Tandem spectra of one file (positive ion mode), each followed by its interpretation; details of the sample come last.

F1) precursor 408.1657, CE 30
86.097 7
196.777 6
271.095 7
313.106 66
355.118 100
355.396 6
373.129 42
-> Fragments: 373.129 C20H21O7+, 355.118 C20H19O6+. Likely formula C20H22O8 ([M+NH4]+, ion C20H26NO8+). Estimated probability 0.95. Eluted at 11.0 min.
Structure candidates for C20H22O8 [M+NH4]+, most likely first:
- COc1cc(CCC(=O)O)cc(-c2cc(CCC(=O)O)cc(OC)c2O)c1O 0.19
- none of these 0.81

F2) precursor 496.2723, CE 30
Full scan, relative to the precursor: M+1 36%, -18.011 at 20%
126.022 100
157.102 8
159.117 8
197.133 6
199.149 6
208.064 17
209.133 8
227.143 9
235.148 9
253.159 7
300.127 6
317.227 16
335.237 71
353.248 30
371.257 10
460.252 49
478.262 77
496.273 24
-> Ion formula C26H42NO6S+; adduct and structure open. Class: Steroids and steroid derivatives. Estimated probability 1.00. Eluted at 11.1 min.

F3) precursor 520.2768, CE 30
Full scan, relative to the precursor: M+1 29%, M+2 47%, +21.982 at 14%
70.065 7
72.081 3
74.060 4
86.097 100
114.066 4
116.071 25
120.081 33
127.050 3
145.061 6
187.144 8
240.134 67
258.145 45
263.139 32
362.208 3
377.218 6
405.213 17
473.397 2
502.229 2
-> Peaks explained: 258.145 C11H20N3O4+, 240.134 C11H18N3O3+, 120.081 C8H10N+, 86.097 C5H12N+. Likely formula C25H37N5O7 ([M+H]+, ion C25H38N5O7+). Class: Carboxylic acids and derivatives. Estimated probability 0.99. Eluted at 11.1 min.

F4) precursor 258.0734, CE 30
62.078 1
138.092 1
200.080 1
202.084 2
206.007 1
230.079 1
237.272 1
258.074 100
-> Not annotated. Eluted at 11.1 min.

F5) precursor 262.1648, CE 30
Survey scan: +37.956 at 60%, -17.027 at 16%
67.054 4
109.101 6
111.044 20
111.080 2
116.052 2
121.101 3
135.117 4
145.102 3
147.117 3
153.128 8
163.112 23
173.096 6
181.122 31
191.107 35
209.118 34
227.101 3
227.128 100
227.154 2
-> Likely formula C12H20O5 ([M+NH4]+, ion C12H24NO5+). Estimated probability 0.97. Eluted at 11.1 min.
Structure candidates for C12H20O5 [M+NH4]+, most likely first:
- 4-Oxododecanedioic acid, O=C(O)CCCCCCCC(=O)CCC(=O)O 0.30
- 6-Oxododecanedioic acid, O=C(O)CCCCCC(=O)CCCCC(=O)O 0.04
- none of these 0.66

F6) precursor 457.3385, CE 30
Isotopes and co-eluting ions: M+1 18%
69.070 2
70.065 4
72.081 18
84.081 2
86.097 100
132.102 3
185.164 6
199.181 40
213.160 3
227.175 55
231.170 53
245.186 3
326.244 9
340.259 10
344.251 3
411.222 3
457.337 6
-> Fragment formulas: 227.175 C12H23N2O2+, 86.097 C5H12N+. Likely formula C23H44N4O5 ([M+H]+, ion C23H45N4O5+). Estimated probability 0.98. Eluted at 11.0 min.

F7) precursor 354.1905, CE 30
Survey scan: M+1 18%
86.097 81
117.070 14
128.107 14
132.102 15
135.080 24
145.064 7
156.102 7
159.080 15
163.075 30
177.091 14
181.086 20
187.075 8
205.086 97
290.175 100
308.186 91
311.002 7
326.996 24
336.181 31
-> Likely formula C18H27NO6 ([M+H]+, ion C18H28NO6+). Estimated probability 0.94. Eluted at 11.1 min.
Structure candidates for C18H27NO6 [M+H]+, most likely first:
- CCC(C)C(NC(=O)CC1CCC(=O)C1CC=CCC(=O)O)C(=O)O 0.47
- none of these 0.53

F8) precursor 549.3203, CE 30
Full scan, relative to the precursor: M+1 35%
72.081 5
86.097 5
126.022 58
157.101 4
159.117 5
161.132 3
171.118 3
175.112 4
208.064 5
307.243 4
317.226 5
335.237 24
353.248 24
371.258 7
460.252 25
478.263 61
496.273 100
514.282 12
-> Fragments: 496.273 C26H42NO6S+, 478.263 C26H40NO5S+, 126.022 C2H8NO3S+. Likely formula C26H45NO8S ([M+NH4]+, ion C26H49N2O8S+). Class: Steroids and steroid derivatives. Estimated probability 0.96. Eluted at 11.1 min.
Structure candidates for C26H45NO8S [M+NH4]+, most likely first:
- CC(CCC(=O)NCCS(=O)(=O)O)C1CCC2(O)C3C(O)CC4CC(O)CC(O)C4(C)C3CCC12C 0.09
- CC(CCC(=O)NCCS(=O)(=O)O)C1CCC2C3C(O)CC4C(O)C(O)CCC4(C)C3CC(O)C12C 0.05
- CC(CCC(=O)NCCS(=O)(=O)O)C1CCC2C3C(O)C(O)C4CC(O)C(O)CC4(C)C3CCC12C (in silico) 0.04
- none of these 0.82

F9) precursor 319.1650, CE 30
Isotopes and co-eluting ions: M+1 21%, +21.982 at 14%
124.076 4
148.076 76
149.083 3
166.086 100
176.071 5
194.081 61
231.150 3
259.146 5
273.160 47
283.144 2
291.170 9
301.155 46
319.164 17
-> Main product ions: 301.155 C17H21N2O3+, 291.170 C16H23N2O3+, 273.160 C16H21N2O2+, 194.081 C10H12NO3+, 166.086 C9H12NO2+, 148.076 C9H10NO+. Likely formula C17H22N2O4 ([M+H]+, ion C17H23N2O4+). Estimated probability 0.96. Eluted at 11.0 min.

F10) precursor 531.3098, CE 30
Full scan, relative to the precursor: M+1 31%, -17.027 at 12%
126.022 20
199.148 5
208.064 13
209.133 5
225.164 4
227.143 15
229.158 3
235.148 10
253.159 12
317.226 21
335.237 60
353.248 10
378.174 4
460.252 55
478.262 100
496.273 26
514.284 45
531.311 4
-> Fragments: 478.262 C26H40NO5S+, 460.252 C26H38NO4S+. Ion formula C26H47N2O7S+; adduct and structure open. Estimated probability 1.00. Eluted at 11.1 min.

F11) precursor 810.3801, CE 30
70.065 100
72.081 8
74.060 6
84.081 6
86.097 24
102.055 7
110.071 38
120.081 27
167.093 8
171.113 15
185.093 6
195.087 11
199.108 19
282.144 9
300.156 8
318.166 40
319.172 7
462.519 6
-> Ion formula C38H57KN7O10+; adduct and structure open. Another ion of the same compound would help confirm this. Estimated probability 0.94. Eluted at 11.0 min.

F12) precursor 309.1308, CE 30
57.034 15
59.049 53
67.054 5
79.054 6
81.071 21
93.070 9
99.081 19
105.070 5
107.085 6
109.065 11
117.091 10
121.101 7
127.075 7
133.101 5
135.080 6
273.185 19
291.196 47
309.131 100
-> Likely formula C14H22O6 ([M+Na]+, ion C14H22NaO6+). Another ion of the same compound would help confirm this. Estimated probability 0.92. Eluted at 10.9 min.

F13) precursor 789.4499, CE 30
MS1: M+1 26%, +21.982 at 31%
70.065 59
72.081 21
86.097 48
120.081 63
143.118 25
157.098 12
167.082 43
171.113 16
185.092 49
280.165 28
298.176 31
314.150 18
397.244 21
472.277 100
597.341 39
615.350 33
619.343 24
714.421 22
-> Main product ions: 472.277 C21H38N5O7+, 120.081 C8H10N+, 70.065 C4H8N+. Likely formula C38H60N8O10 ([M+H]+, ion C38H61N8O10+). Class: Polypeptides. Estimated probability 0.94. Eluted at 11.1 min.

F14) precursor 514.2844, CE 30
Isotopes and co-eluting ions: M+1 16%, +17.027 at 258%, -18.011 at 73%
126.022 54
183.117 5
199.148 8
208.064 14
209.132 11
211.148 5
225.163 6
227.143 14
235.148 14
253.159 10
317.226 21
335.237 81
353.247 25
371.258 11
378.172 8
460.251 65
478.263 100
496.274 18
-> Peaks explained: 478.263 C26H40NO5S+, 460.251 C26H38NO4S+, 335.237 C24H31O+, 126.022 C2H8NO3S+. Ion formula C26H44NO7S+; adduct and structure open. Class: Steroids and steroid derivatives. Estimated probability 1.00. Possibly an in-source product of F10. Eluted at 11.1 min.

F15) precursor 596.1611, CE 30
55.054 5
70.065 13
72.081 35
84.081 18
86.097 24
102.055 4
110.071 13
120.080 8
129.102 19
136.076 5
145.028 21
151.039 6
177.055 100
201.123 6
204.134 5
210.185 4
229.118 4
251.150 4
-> Ion formula C26H30NO15+; adduct and structure open. Estimated probability 0.96. Eluted at 11.0 min.

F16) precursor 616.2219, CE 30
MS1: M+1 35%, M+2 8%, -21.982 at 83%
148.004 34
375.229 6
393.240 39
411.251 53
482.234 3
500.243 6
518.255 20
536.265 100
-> Likely formula C26H43NO10S2 ([M+Na]+, ion C26H43NNaO10S2+). Class: Steroids and steroid derivatives. Estimated probability 0.95. Eluted at 11.1 min.
Structure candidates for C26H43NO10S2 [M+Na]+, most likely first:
- CC(CCC(=O)NCCS(=O)(=O)O)C1CCC2C3C(=O)CC4CC(OS(=O)(=O)O)CCC4(C)C3CC(O)C12C (in silico) 0.07
- CC(CCC(=O)NCCS(=O)(=O)O)C1CCC2C3C(OS(=O)(=O)O)CC4CC(=O)CCC4(C)C3CC(O)C12C (in silico) 0.04
- none of these 0.89

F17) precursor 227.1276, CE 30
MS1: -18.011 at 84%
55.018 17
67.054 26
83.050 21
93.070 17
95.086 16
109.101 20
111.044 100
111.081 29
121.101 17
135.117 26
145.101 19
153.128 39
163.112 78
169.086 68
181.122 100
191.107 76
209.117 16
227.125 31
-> Fragments: 191.107 C12H15O2+, 181.122 C11H17O2+, 169.086 C9H13O3+, 163.112 C11H15O+, 153.128 C10H17O+, 111.044 C6H7O2+. Ion formula C12H19O4+; adduct and structure open. Possibly formed in the source. Estimated probability 1.00. Eluted at 11.1 min.

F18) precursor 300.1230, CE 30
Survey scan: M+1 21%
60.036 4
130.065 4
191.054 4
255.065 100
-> Ion formula C17H18NO4+; adduct and structure open. Estimated probability 0.90. Eluted at 11.0 min.

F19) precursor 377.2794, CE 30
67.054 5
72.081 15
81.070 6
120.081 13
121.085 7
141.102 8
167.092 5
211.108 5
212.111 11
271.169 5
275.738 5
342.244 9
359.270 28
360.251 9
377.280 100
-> Fragments: 359.270 C22H35N2O2+, 342.244 C22H32NO2+, 141.102 C7H13N2O+, 120.081 C8H10N+, 81.070 C6H9+, 72.081 C4H10N+. Ion formula C22H37N2O3+; adduct and structure open. Estimated probability 0.98. Eluted at 11.1 min.

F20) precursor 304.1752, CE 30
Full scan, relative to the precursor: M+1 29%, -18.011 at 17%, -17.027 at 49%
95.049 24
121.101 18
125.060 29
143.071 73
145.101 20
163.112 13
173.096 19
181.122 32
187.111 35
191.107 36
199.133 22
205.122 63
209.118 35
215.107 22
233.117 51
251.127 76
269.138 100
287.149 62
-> Likely formula C14H22O6 ([M+NH4]+, ion C14H26NO6+). Estimated probability 0.98. Eluted at 10.9 min.

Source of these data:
MS platform: Thermo Q Exactive Orbitrap
Preparation in this study: Intestinal contents lysed in acetonitrile/methanol/ammonium bicarbonate, proteins precipitated with methanol, dried and reconstituted; RPLC positive mode on Hypersil Gold C18, Q Exactive HF Orbitrap, 30 min gradient.
Sample metadata: run type: pooled QC; chromatography: Reversed phase; Thermo Hypersil GOLD aQ (100 x 2.1mm,1.9um); material: Feces
Title: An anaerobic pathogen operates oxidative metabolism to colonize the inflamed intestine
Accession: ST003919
